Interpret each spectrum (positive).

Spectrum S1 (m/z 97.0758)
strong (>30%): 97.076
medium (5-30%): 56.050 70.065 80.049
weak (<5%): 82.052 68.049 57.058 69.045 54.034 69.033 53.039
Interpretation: Ion formula C5H9N2+; adduct and structure open. (p = 1.00). Retention time: 4.0 min.
Assigned peaks: 54.034: C3H4N+ (C2H5N lost) | 56.050: C3H6N+ (C2H3N lost) | 68.049: C4H6N+ (CH3N lost) | 69.045: C3H5N2+ (C2H4 lost) | 70.065: C4H8N+ (HCN lost) | 80.049: C5H6N+ (NH3 lost) | 97.076: C5H9N2+ (precursor)

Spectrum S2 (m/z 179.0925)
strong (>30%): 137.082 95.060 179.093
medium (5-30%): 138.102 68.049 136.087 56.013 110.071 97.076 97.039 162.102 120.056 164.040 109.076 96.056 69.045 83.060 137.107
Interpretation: Ion formula C8H11N4O+; adduct and structure open. (p = 0.96). Retention time: 4.0 min.
Assigned peaks: 56.013: C2H2NO+ (C6H9N3 lost) | 68.049: C4H6N+ (C4H5N3O lost) | 69.045: C3H5N2+ (C5H6N2O lost) | 83.060: C4H7N2+ (C4H4N2O lost) | 95.060: C5H7N2+ (C3H4N2O lost) | 96.056: C4H6N3+ (C4H5NO lost) | 97.039: C4H5N2O+ (C4H6N2 lost) | 97.076: C5H9N2+ (C3H2N2O lost) | 109.076: C6H9N2+ (C2H2N2O lost) | 110.071: C5H8N3+ (C3H3NO lost) | 120.056: C6H6N3+ (C2H5NO lost) | 136.087: C7H10N3+ (HNCO lost) | 137.082: C6H9N4+ (C2H2O lost) | 179.093: C8H11N4O+ (precursor)

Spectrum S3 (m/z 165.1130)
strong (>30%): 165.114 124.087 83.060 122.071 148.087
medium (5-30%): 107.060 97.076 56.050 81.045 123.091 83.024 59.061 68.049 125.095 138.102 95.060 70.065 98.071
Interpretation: Ion formula C8H13N4+; adduct and structure open. (p = 1.00). Retention time: 4.0 min.
Assigned peaks: 56.050: C3H6N+ (C5H7N3 lost) | 59.061: C2H7N2+ (C6H6N2 lost) | 68.049: C4H6N+ (C4H7N3 lost) | 70.065: C4H8N+ (C4H5N3 lost) | 81.045: C4H5N2+ (C4H8N2 lost) | 83.060: C4H7N2+ (C4H6N2 lost) | 95.060: C5H7N2+ (C3H6N2 lost) | 97.076: C5H9N2+ (C3H4N2 lost) | 98.071: C4H8N3+ (C4H5N lost) | 107.060: C6H7N2+ (C2H6N2 lost) | 122.071: C6H8N3+ (C2H5N lost) | 123.091: C7H11N2+ (CH2N2 lost) | 124.087: C6H10N3+ (C2H3N lost) | 138.102: C7H12N3+ (HCN lost) | 148.087: C8H10N3+ (NH3 lost) | 165.114: C8H13N4+ (precursor)

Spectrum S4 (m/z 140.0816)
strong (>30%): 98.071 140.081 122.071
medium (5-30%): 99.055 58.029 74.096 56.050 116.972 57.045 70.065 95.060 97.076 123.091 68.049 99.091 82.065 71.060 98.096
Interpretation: Ion formula C6H10N3O+; adduct and structure open. (p = 0.99). Retention time: 4.0 min.
Assigned peaks: 56.050: C3H6N+ (C3H4N2O lost) | 57.045: C2H5N2+ (C4H5NO lost) | 58.029: C2H4NO+ (C4H6N2 lost) | 68.049: C4H6N+ (C2H4N2O lost) | 70.065: C4H8N+ (C2H2N2O lost) | 71.060: C3H7N2+ (C3H3NO lost) | 82.065: C5H8N+ (CH2N2O lost) | 95.060: C5H7N2+ (CH3NO lost) | 97.076: C5H9N2+ (HNCO lost) | 98.071: C4H8N3+ (C2H2O lost) | 99.055: C4H7N2O+ (C2H3N lost) | 122.071: C6H8N3+ (H2O lost) | 140.081: C6H10N3O+ (precursor)

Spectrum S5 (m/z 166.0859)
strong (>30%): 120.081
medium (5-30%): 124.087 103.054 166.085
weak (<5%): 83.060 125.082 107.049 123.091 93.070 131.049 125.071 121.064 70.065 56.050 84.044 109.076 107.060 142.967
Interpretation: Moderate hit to Phenylalanine, NC(Cc1ccccc1)C(=O)O; C9H11NO2 as [M+H]+. The formula is firmer than the structure. Retention time: 4.1 min.
Assigned peaks: 93.070: C7H9+ (C2H3NO2 lost) | 103.054: C8H7+ (CH5NO2 lost) | 107.049: C7H7O+ (C2H5NO lost) | 120.081: C8H10N+ (CH2O2 lost) | 131.049: C9H7O+ (H2O + NH3 lost) | 166.085: C9H12NO2+ (precursor)

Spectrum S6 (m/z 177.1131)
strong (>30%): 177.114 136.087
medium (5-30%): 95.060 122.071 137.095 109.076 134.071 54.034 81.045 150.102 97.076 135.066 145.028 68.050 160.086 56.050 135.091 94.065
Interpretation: Ion formula C9H13N4+; adduct and structure open. (p = 1.00). Retention time: 4.1 min.
Assigned peaks: 54.034: C3H4N+ (C6H9N3 lost) | 56.050: C3H6N+ (C6H7N3 lost) | 68.050: C4H6N+ (C5H7N3 lost) | 81.045: C4H5N2+ (C5H8N2 lost) | 94.065: C6H8N+ (C3H5N3 lost) | 95.060: C5H7N2+ (C4H6N2 lost) | 97.076: C5H9N2+ (C4H4N2 lost) | 109.076: C6H9N2+ (C3H4N2 lost) | 122.071: C6H8N3+ (C3H5N lost) | 134.071: C7H8N3+ (C2H5N lost) | 135.066: C6H7N4+ (C3H6 lost) | 135.091: C8H11N2+ (CH2N2 lost) | 136.087: C7H10N3+ (C2H3N lost) | 137.095: C7H11N3+• | 150.102: C8H12N3+ (HCN lost) | 160.086: C9H10N3+ (NH3 lost) | 177.114: C9H13N4+ (precursor)

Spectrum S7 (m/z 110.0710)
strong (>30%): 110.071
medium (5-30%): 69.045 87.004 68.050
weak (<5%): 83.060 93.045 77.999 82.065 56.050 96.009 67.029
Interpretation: Ion formula C5H8N3+; adduct and structure open. (p = 1.00). Retention time: 4.1 min.
Assigned peaks: 56.050: C3H6N+ (C2H2N2 lost) | 67.029: C3H3N2+ (C2H5N lost) | 68.050: C4H6N+ (CH2N2 lost) | 69.045: C3H5N2+ (C2H3N lost) | 83.060: C4H7N2+ (HCN lost) | 93.045: C5H5N2+ (NH3 lost) | 110.071: C5H8N3+ (precursor)

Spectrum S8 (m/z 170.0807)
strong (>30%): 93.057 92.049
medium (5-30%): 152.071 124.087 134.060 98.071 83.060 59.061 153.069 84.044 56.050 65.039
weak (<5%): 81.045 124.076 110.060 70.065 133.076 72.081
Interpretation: Best ion formula, uncertain: C8H12NO3+. (p = 0.54). Retention time: 4.1 min.
Assigned peaks: 56.050: C3H6N+ (C5H6O3 lost) | 65.039: C5H5+ (C3H7NO3 lost) | 84.044: C4H6NO+ (C4H6O2 lost) | 92.049: C6H6N+ (C2H6O3 lost) | 93.057: C6H7N+• | 110.060: C6H8NO+ (C2H4O2 lost) | 124.076: C7H10NO+ (CH2O2 lost) | 134.060: C8H8NO+ (2 H2O lost) | 152.071: C8H10NO2+ (H2O lost)

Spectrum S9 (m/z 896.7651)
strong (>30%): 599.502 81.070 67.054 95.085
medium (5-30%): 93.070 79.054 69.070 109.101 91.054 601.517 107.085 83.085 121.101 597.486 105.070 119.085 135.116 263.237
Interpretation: Level 3: TG 54:6 | C57H98O6 | [M+NH4]+. Retention time: 4.1 min.
Assigned peaks: 67.054: C5H7+ | 69.070: C5H9+ | 79.054: C6H7+ | 81.070: C6H9+ | 83.085: C6H11+ | 91.054: C7H7+ | 93.070: C7H9+ | 95.085: C7H11+ | 105.070: C8H9+ | 107.085: C8H11+ | 109.101: C8H13+ | 119.085: C9H11+ | 121.101: C9H13+ | 135.116: C10H15+ | 263.237: C18H31O+ | 597.486: C39H65O4+ | 599.502: C39H67O4+ | 601.517: C39H69O4+

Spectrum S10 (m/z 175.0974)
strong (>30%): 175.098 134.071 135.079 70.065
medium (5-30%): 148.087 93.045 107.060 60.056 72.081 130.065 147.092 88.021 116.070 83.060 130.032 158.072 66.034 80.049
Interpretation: Ion formula C9H11N4+; adduct and structure open. (p = 0.99). Retention time: 4.2 min.
Assigned peaks: 66.034: C4H4N+ (C5H7N3 lost) | 70.065: C4H8N+ (C5H3N3 lost) | 80.049: C5H6N+ (C4H5N3 lost) | 83.060: C4H7N2+ (C5H4N2 lost) | 93.045: C5H5N2+ (C4H6N2 lost) | 107.060: C6H7N2+ (C3H4N2 lost) | 134.071: C7H8N3+ (C2H3N lost) | 135.079: C7H9N3+• | 148.087: C8H10N3+ (HCN lost) | 158.072: C9H8N3+ (NH3 lost) | 175.098: C9H11N4+ (precursor)

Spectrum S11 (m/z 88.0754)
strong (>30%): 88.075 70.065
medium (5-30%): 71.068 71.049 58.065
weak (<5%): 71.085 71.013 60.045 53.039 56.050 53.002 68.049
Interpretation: Ion C4H10NO+, likely [M+H]+ of C4H9NO; structure open. (p = 0.98). Retention time: 4.2 min.
Structure candidates for C4H9NO [M+H]+, most likely first: 0.09 2-(1-Aziridinyl)ethanol, OCCN1CC1 | 0.04 pyrrolidin-3-ol, OC1CCNC1 | 0.87 something else
Assigned peaks: 53.039: C4H5+ (H2O + NH3 lost) | 58.065: C3H8N+ (CH2O lost) | 60.045: C2H6NO+ (C2H4 lost) | 70.065: C4H8N+ (H2O lost) | 71.049: C4H7O+ (NH3 lost) | 88.075: C4H10NO+ (precursor)

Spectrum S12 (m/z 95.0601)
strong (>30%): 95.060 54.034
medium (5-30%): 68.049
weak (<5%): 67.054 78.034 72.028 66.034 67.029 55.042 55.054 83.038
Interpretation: Ion formula C5H7N2+; adduct and structure open. (p = 1.00). Retention time: 4.2 min.
Assigned peaks: 54.034: C3H4N+ (C2H3N lost) | 68.049: C4H6N+ (HCN lost) | 78.034: C5H4N+ (NH3 lost) | 95.060: C5H7N2+ (precursor)

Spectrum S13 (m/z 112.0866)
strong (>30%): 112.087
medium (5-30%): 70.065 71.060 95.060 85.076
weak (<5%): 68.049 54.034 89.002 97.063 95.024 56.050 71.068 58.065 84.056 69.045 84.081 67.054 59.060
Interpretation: Ion formula C5H10N3+; adduct and structure open. (p = 1.00). Retention time: 4.2 min.
Assigned peaks: 54.034: C3H4N+ (C2H6N2 lost) | 56.050: C3H6N+ (C2H4N2 lost) | 58.065: C3H8N+ (C2H2N2 lost) | 68.049: C4H6N+ (CH4N2 lost) | 69.045: C3H5N2+ (C2H5N lost) | 70.065: C4H8N+ (CH2N2 lost) | 71.060: C3H7N2+ (C2H3N lost) | 84.056: C3H6N3+ (C2H4 lost) | 85.076: C4H9N2+ (HCN lost) | 95.060: C5H7N2+ (NH3 lost) | 112.087: C5H10N3+ (precursor)

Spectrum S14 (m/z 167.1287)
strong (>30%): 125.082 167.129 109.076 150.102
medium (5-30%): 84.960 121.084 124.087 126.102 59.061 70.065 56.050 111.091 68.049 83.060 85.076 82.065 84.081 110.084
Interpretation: Ion formula C8H15N4+; adduct and structure open. (p = 1.00). Retention time: 4.3 min.
Assigned peaks: 56.050: C3H6N+ (C5H9N3 lost) | 59.061: C2H7N2+ (C6H8N2 lost) | 68.049: C4H6N+ (C4H9N3 lost) | 70.065: C4H8N+ (C4H7N3 lost) | 82.065: C5H8N+ (C3H7N3 lost) | 83.060: C4H7N2+ (C4H8N2 lost) | 84.081: C5H10N+ (C3H5N3 lost) | 85.076: C4H9N2+ (C4H6N2 lost) | 109.076: C6H9N2+ (C2H6N2 lost) | 111.091: C6H11N2+ (C2H4N2 lost) | 124.087: C6H10N3+ (C2H5N lost) | 125.082: C5H9N4+ (C3H6 lost) | 126.102: C6H12N3+ (C2H3N lost) | 150.102: C8H12N3+ (NH3 lost) | 167.129: C8H15N4+ (precursor)

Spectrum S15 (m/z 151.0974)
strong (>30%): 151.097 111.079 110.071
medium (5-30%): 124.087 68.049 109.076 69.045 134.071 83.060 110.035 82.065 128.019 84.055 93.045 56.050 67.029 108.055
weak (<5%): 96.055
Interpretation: Ion formula C7H11N4+; adduct and structure open. (p = 0.99). Retention time: 4.3 min.
Assigned peaks: 56.050: C3H6N+ (C4H5N3 lost) | 67.029: C3H3N2+ (C4H8N2 lost) | 68.049: C4H6N+ (C3H5N3 lost) | 69.045: C3H5N2+ (C4H6N2 lost) | 82.065: C5H8N+ (C2H3N3 lost) | 83.060: C4H7N2+ (C3H4N2 lost) | 84.055: C3H6N3+ (C4H5N lost) | 93.045: C5H5N2+ (C2H6N2 lost) | 96.055: C4H6N3+ (C3H5N lost) | 108.055: C5H6N3+ (C2H5N lost) | 109.076: C6H9N2+ (CH2N2 lost) | 110.071: C5H8N3+ (C2H3N lost) | 124.087: C6H10N3+ (HCN lost) | 134.071: C7H8N3+ (NH3 lost) | 151.097: C7H11N4+ (precursor)

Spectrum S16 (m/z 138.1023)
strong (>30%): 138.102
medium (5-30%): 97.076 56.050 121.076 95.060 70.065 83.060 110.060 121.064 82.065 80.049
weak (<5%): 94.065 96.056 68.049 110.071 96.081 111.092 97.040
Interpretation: Ion formula C7H12N3+; adduct and structure open. (p = 1.00). Retention time: 4.3 min.
Assigned peaks: 56.050: C3H6N+ (C4H6N2 lost) | 68.049: C4H6N+ (C3H6N2 lost) | 70.065: C4H8N+ (C3H4N2 lost) | 80.049: C5H6N+ (C2H6N2 lost) | 82.065: C5H8N+ (C2H4N2 lost) | 83.060: C4H7N2+ (C3H5N lost) | 94.065: C6H8N+ (CH4N2 lost) | 95.060: C5H7N2+ (C2H5N lost) | 96.056: C4H6N3+ (C3H6 lost) | 96.081: C6H10N+ (CH2N2 lost) | 97.076: C5H9N2+ (C2H3N lost) | 110.071: C5H8N3+ (C2H4 lost) | 111.092: C6H11N2+ (HCN lost) | 121.076: C7H9N2+ (NH3 lost) | 138.102: C7H12N3+ (precursor)

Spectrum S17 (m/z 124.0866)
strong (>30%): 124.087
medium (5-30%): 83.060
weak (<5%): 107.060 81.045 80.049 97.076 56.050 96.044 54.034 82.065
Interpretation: Ion formula C6H10N3+; adduct and structure open. (p = 1.00). Retention time: 4.3 min.
Assigned peaks: 54.034: C3H4N+ (C3H6N2 lost) | 56.050: C3H6N+ (C3H4N2 lost) | 80.049: C5H6N+ (CH4N2 lost) | 81.045: C4H5N2+ (C2H5N lost) | 82.065: C5H8N+ (CH2N2 lost) | 83.060: C4H7N2+ (C2H3N lost) | 97.076: C5H9N2+ (HCN lost) | 107.060: C6H7N2+ (NH3 lost) | 124.087: C6H10N3+ (precursor)

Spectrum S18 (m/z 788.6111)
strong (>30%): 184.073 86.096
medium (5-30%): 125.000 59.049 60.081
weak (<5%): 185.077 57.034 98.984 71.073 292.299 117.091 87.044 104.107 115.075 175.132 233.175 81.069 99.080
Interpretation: Lipid: PC 36:1 (C44H86NO8P, [M+H]+). Retention time: 4.3 min.
Assigned peaks: 59.049: C3H7O+ | 60.081: C3H10N+ | 86.096: C5H12N+ | 125.000: C2H6O4P+ | 184.073: C5H15NO4P+

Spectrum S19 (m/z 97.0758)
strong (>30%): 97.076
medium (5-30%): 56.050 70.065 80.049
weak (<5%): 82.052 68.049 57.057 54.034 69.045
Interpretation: Ion formula C5H9N2+; adduct and structure open. (p = 1.00). Retention time: 4.4 min.
Assigned peaks: 54.034: C3H4N+ (C2H5N lost) | 56.050: C3H6N+ (C2H3N lost) | 68.049: C4H6N+ (CH3N lost) | 69.045: C3H5N2+ (C2H4 lost) | 70.065: C4H8N+ (HCN lost) | 80.049: C5H6N+ (NH3 lost) | 97.076: C5H9N2+ (precursor)

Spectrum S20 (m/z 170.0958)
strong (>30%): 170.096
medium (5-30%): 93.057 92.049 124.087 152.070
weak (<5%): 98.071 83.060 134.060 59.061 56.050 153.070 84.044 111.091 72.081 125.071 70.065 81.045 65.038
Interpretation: Ion formula C12H12N+; adduct and structure open. (p = 1.00). Retention time: 4.4 min.
Assigned peaks: 56.050: C3H6N+ (C9H6 lost) | 65.038: C5H5+ (C7H7N lost) | 70.065: C4H8N+ (C8H4 lost) | 92.049: C6H6N+ (C6H6 lost) | 93.057: C6H7N+• | 153.070: C12H9+ (NH3 lost) | 170.096: C12H12N+ (precursor)

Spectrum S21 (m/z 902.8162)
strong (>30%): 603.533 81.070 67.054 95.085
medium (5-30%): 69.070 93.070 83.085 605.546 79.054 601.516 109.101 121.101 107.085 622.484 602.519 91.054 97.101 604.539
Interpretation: [M+NH4]+ of TG 54:3, C57H104O6 (rule-based lipid annotation). Retention time: 4.4 min.
Assigned peaks: 67.054: C5H7+ | 69.070: C5H9+ | 79.054: C6H7+ | 81.070: C6H9+ | 83.085: C6H11+ | 91.054: C7H7+ | 93.070: C7H9+ | 95.085: C7H11+ | 97.101: C7H13+ | 107.085: C8H11+ | 109.101: C8H13+ | 121.101: C9H13+ | 601.516: C39H69O4+ | 603.533: C39H71O4+

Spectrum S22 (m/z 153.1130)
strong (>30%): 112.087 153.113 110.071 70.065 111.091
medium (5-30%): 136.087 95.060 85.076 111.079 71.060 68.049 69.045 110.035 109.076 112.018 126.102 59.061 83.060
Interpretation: Ion formula C7H13N4+; adduct and structure open. (p = 1.00). Retention time: 4.4 min.
Assigned peaks: 59.061: C2H7N2+ (C5H6N2 lost) | 68.049: C4H6N+ (C3H7N3 lost) | 69.045: C3H5N2+ (C4H8N2 lost) | 70.065: C4H8N+ (C3H5N3 lost) | 71.060: C3H7N2+ (C4H6N2 lost) | 83.060: C4H7N2+ (C3H6N2 lost) | 85.076: C4H9N2+ (C3H4N2 lost) | 95.060: C5H7N2+ (C2H6N2 lost) | 109.076: C6H9N2+ (CH4N2 lost) | 110.071: C5H8N3+ (C2H5N lost) | 111.091: C6H11N2+ (CH2N2 lost) | 112.087: C5H10N3+ (C2H3N lost) | 126.102: C6H12N3+ (HCN lost) | 136.087: C7H10N3+ (NH3 lost) | 153.113: C7H13N4+ (precursor)

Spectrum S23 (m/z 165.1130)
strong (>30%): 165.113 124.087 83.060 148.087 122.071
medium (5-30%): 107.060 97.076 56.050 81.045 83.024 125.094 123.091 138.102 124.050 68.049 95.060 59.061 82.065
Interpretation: Ion formula C8H13N4+; adduct and structure open. (p = 1.00). Retention time: 4.4 min.
Assigned peaks: 56.050: C3H6N+ (C5H7N3 lost) | 59.061: C2H7N2+ (C6H6N2 lost) | 68.049: C4H6N+ (C4H7N3 lost) | 81.045: C4H5N2+ (C4H8N2 lost) | 82.065: C5H8N+ (C3H5N3 lost) | 83.060: C4H7N2+ (C4H6N2 lost) | 95.060: C5H7N2+ (C3H6N2 lost) | 97.076: C5H9N2+ (C3H4N2 lost) | 107.060: C6H7N2+ (C2H6N2 lost) | 122.071: C6H8N3+ (C2H5N lost) | 123.091: C7H11N2+ (CH2N2 lost) | 124.087: C6H10N3+ (C2H3N lost) | 138.102: C7H12N3+ (HCN lost) | 148.087: C8H10N3+ (NH3 lost) | 165.113: C8H13N4+ (precursor)

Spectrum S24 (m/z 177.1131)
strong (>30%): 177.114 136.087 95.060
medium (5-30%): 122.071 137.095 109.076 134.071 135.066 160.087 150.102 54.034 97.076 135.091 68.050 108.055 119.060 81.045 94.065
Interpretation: Ion formula C9H13N4+; adduct and structure open. (p = 1.00). Retention time: 4.5 min.
Assigned peaks: 54.034: C3H4N+ (C6H9N3 lost) | 68.050: C4H6N+ (C5H7N3 lost) | 81.045: C4H5N2+ (C5H8N2 lost) | 94.065: C6H8N+ (C3H5N3 lost) | 95.060: C5H7N2+ (C4H6N2 lost) | 97.076: C5H9N2+ (C4H4N2 lost) | 108.055: C5H6N3+ (C4H7N lost) | 109.076: C6H9N2+ (C3H4N2 lost) | 119.060: C7H7N2+ (C2H6N2 lost) | 122.071: C6H8N3+ (C3H5N lost) | 134.071: C7H8N3+ (C2H5N lost) | 135.066: C6H7N4+ (C3H6 lost) | 135.091: C8H11N2+ (CH2N2 lost) | 136.087: C7H10N3+ (C2H3N lost) | 137.095: C7H11N3+• | 150.102: C8H12N3+ (HCN lost) | 160.087: C9H10N3+ (NH3 lost) | 177.114: C9H13N4+ (precursor)

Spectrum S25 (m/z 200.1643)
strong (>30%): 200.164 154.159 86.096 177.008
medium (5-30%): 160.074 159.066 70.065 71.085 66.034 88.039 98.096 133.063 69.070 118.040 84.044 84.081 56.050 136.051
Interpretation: Ion formula C11H22NO2+; adduct and structure open. Class: Carboxylic acids and derivatives. (p = 0.99). Retention time: 4.5 min.
Assigned peaks: 56.050: C3H6N+ (C8H16O2 lost) | 66.034: C4H4N+ (C7H18O2 lost) | 69.070: C5H9+ (C6H13NO2 lost) | 70.065: C4H8N+ (C7H14O2 lost) | 71.085: C5H11+ (C6H11NO2 lost) | 84.044: C4H6NO+ (C7H16O lost) | 84.081: C5H10N+ (C6H12O2 lost) | 86.096: C5H12N+ (C6H10O2 lost) | 88.039: C3H6NO2+ (C8H16 lost) | 98.096: C6H12N+ (C5H10O2 lost) | 154.159: C10H20N+ (CH2O2 lost) | 200.164: C11H22NO2+ (precursor)

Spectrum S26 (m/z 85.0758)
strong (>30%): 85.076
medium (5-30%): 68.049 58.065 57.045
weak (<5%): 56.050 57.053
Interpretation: Ion formula C4H9N2+; adduct and structure open. (p = 1.00). Retention time: 4.5 min.
Assigned peaks: 56.050: C3H6N+ (CH3N lost) | 57.045: C2H5N2+ (C2H4 lost) | 58.065: C3H8N+ (HCN lost) | 68.049: C4H6N+ (NH3 lost) | 85.076: C4H9N2+ (precursor)

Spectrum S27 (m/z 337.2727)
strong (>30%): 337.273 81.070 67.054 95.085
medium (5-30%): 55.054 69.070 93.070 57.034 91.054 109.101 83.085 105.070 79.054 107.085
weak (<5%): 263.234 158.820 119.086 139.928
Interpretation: Ion formula C21H37O3+; adduct and structure open. (p = 1.00). Retention time: 4.5 min.
Assigned peaks: 55.054: C4H7+ | 57.034: C3H5O+ | 67.054: C5H7+ | 69.070: C5H9+ | 79.054: C6H7+ | 81.070: C6H9+ | 83.085: C6H11+ | 91.054: C7H7+ | 93.070: C7H9+ | 95.085: C7H11+ | 105.070: C8H9+ | 107.085: C8H11+ | 109.101: C8H13+ | 119.086: C9H11+ | 337.273: C21H37O3+ (precursor)

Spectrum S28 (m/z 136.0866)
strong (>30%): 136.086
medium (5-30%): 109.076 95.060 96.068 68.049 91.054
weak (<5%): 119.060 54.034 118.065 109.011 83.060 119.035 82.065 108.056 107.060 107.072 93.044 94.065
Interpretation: Ion formula C7H10N3+; adduct and structure open. (p = 1.00). Retention time: 4.5 min.
Assigned peaks: 54.034: C3H4N+ (C4H6N2 lost) | 68.049: C4H6N+ (C3H4N2 lost) | 82.065: C5H8N+ (C2H2N2 lost) | 83.060: C4H7N2+ (C3H3N lost) | 93.044: C5H5N2+ (C2H5N lost) | 94.065: C6H8N+ (CH2N2 lost) | 95.060: C5H7N2+ (C2H3N lost) | 107.060: C6H7N2+ (CH3N lost) | 108.056: C5H6N3+ (C2H4 lost) | 109.076: C6H9N2+ (HCN lost) | 119.060: C7H7N2+ (NH3 lost) | 136.086: C7H10N3+ (precursor)

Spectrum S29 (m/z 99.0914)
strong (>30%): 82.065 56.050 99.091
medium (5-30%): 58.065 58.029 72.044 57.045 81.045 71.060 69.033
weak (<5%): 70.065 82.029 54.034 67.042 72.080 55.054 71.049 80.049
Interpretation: Ion formula C5H11N2+; adduct and structure open. (p = 0.99). Retention time: 4.5 min.
Assigned peaks: 56.050: C3H6N+ (C2H5N lost) | 57.045: C2H5N2+ (C3H6 lost) | 58.065: C3H8N+ (C2H3N lost) | 71.060: C3H7N2+ (C2H4 lost) | 82.065: C5H8N+ (NH3 lost) | 99.091: C5H11N2+ (precursor)

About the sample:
Organism or sample type: Mus musculus
Instrument: Q Exactive
Method: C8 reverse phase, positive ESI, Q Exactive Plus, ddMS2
Material: stomach tissue
Study: Mice GIMap Stomach Positive
Accession: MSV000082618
